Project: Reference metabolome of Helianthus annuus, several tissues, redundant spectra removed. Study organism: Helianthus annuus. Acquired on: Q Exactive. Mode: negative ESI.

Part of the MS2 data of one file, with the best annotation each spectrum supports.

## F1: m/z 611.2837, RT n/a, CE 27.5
(59.0136 22) (C2H3O2-)
(61.9883 87)
(78.9590 541) (O3P-)
(80.9168 19)
(96.9600 15)
(96.9695 103) (H2O4P-)
(145.0983 49)
(152.9958 383) (C3H6O5P-)
(163.0400 32) (C9H7O3-)
(191.0561 22) (C7H11O6-)
(195.1387 131) (C12H19O2-)
(196.1427 14)
(209.1178 31)
(223.0004 17)
(241.0117 257) (C6H10O8P-)
(277.2173 125) (C18H29O2-)
(293.2124 13)
(295.2276 389)
(296.2301 27)
(315.0490 58) (C9H16O10P-)
(431.2201 59)
(611.2829 999) (C27H48O13P- precursor)
What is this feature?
Ion formula C27H48O13P-; adduct and structure open. Class: Glycerophospholipids. (p = 0.99)

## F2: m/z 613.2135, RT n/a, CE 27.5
(57.0345 13)
(59.0137 13)
(61.9884 13)
(69.0345 17)
(70.0440 12)
(71.0138 22)
(85.0294 21)
(93.0346 14)
(96.9601 23)
(108.0217 508) (C6H4O2-•)
(109.0297 109) (C6H5O2-)
(113.0245 13)
(135.0457 12)
(139.1126 17)
(152.0115 924) (C7H4O4-•)
(153.0197 58) (C7H5O4-)
(163.0398 33)
(183.1023 23)
(191.0561 19)
(429.1034 143)
(447.1137 78)
(613.2133 999) (C28H37O15- precursor)
What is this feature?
Likely formula C28H38O15 ([M-H]-, ion C28H37O15-). (p = 0.97).
Structure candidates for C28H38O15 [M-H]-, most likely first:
- 17% C=CC(C)(O)CCC=C(C)C(=O)OC(=O)c1cc(OC2OC(CO)C(O)C(O)C2OC2OCC(O)(CO)C2O)ccc1O
- 9% C=CC(C)(O)CCC=C(C)C(=O)OCC1(O)COC(OC2C(Oc3ccc(O)c(C(=O)O)c3)OC(CO)C(O)C2O)C1O (in silico)
- 74% not listed

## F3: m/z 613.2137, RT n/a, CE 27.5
(59.0136 23)
(71.0137 16)
(72.9932 17)
(79.9573 14)
(85.0294 21)
(93.0346 738) (C6H5O-)
(96.9601 416)
(113.0243 22)
(116.9285 25)
(119.0867 15)
(125.0971 92) (C8H13O-)
(137.0244 999) (C7H5O3-)
(137.0972 77) (C9H13O-)
(138.0279 19)
(155.1077 26)
(191.0557 37)
(199.0975 275) (C10H15O4-)
(200.1010 17)
(413.1085 335)
(414.1130 22)
(431.1190 385)
(432.1241 31)
What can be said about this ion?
Ion formula C28H37O15-; adduct and structure open. (p = 0.97)

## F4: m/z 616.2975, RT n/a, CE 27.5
(59.0138 255) (C2H3O2-)
(61.9883 999)
(71.0139 14)
(101.0245 12)
(467.3026 11)
(509.3130 24)
Best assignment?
Formula only (level 4): ion C29H46NO13-; adduct uncertain.

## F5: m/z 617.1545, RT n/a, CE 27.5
(79.9573 215)
(80.9651 36)
(95.9523 131)
(96.9601 941) (HO4S-)
(122.9758 129) (C2H3O4S-)
(135.0453 14)
(145.0294 17)
(146.0373 460)
(147.0426 25)
(161.0607 145)
(162.0320 26)
(163.0399 15)
(164.0479 333)
(165.0553 14)
(177.0557 20)
(179.0712 327)
(180.0747 14)
(275.0228 63)
(437.0754 243)
(438.0799 14)
(455.1008 23)
(617.1538 999) (C26H24F3N8O5S- precursor)
Which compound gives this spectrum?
C26H24F3N8O5S- fits the precursor and fragments; [M-H]- of C26H25F3N8O5S. Structure not assigned.

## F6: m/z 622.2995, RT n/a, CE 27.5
(59.0136 13)
(61.9883 312)
(78.9590 999) (O3P-)
(88.9880 51) (C2HO4-)
(96.9696 53) (H2O4P-)
(152.9956 16)
(167.1438 13)
(169.1233 47) (C10H17O2-)
(171.0064 633) (C3H8O6P-)
(207.1024 32)
(211.1345 22)
(225.1134 18)
(229.1451 28)
(241.1807 11)
(280.1557 15)
(283.1919 37)
(418.2651 12)
What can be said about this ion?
Ion formula C28H49NO12P-; adduct and structure open. Class: Glycerophospholipids. (p = 0.96)

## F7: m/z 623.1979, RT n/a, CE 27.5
(59.0138 999) (C2H3O2-)
(71.0136 293) (C3H3O2-)
(73.0293 346) (C3H5O2-)
(85.0299 130) (C4H5O2-)
(93.0347 147) (C6H5O-)
(96.9602 330)
(101.0247 267) (C4H5O3-)
(113.0247 125) (C5H5O3-)
(122.0376 143) (C7H6O2-•)
(136.0162 177) (C7H4O3-•)
(149.0243 379) (C8H5O3-)
(150.0322 615) (C8H6O3-•)
(151.0399 147) (C8H7O3-)
(164.0475 223) (C9H8O3-•)
(165.0558 781) (C9H9O3-)
(191.0561 354) (C7H11O6-)
(195.0659 466) (C10H11O4-)
(312.1001 134)
(327.1239 836) (C19H19O5-)
(471.1644 165)
(531.1874 136) (C27H31O11- (C2H4O4 lost))
(579.2139 166)
Best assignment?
Likely formula C29H36O15 ([M-H]-, ion C29H35O15-). (p = 0.90)

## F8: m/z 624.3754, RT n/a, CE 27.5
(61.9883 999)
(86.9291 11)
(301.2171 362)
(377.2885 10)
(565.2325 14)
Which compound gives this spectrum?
Ion formula C33H54NO10-; adduct and structure open. (p = 0.92)
